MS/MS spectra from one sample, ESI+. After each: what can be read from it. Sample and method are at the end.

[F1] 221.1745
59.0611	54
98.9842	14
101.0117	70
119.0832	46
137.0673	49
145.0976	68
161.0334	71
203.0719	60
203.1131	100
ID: Not annotated. It comes off at 192 s.

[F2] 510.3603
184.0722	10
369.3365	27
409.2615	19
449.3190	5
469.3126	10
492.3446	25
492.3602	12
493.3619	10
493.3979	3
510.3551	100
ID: Unknown. It comes off at 205 s.

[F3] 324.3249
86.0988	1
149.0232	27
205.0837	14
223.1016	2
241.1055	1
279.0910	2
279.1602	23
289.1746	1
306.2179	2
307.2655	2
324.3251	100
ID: No confident match or formula. It comes off at 230 s.

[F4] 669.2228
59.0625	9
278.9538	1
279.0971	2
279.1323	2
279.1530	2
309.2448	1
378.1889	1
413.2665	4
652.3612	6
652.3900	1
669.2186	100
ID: Unknown. It comes off at 234 s.

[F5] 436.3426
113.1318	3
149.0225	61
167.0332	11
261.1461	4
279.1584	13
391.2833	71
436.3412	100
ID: C26H46NO4+; most likely C26H42O4 as [M+NH4]+. No structure assigned. Likely class: Benzene and substituted derivatives. (p = 0.94). It comes off at 241 s.
Assigned peaks: 436.3412 C26H46NO4+ (precursor) | 391.2833 C24H39O4+ (loss of C2H7N) | 279.1584 C16H23O4+ | 167.0332 C8H7O4+ | 149.0225 C8H5O3+ | 113.1318 C8H17+

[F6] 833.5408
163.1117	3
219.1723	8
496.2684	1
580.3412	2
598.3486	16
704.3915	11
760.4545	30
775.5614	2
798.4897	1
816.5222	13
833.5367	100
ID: No confident match or formula. It comes off at 265 s.

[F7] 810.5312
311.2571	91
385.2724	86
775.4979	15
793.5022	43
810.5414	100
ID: C44H77NO10P+; most likely C44H73O10P as [M+NH4]+. No structure assigned. Likely class: Glycerophospholipids. (p = 0.98). It comes off at 278 s.
Assigned peaks: 793.5022 C44H74O10P+ (loss of NH3) | 311.2571 C19H35O3+

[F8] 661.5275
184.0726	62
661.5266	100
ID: C36H74N2O6P+; most likely C36H73N2O6P as [M+H]+. No structure assigned. (p = 0.99). It comes off at 279 s.
Assigned peaks: 661.5266 C36H74N2O6P+ (precursor) | 184.0726 C5H15NO4P+

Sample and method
Sample origin: Homo sapiens
Time: 24 h
Genotype: non-targeting shRNA control
Strain: HuH-7 Lok
Method: positive mode QTOF lipidomics
Material: cultured hepatoma cells
Treatment: oleic acid 200 uM
Medium: delipidated serum DMEM
Project: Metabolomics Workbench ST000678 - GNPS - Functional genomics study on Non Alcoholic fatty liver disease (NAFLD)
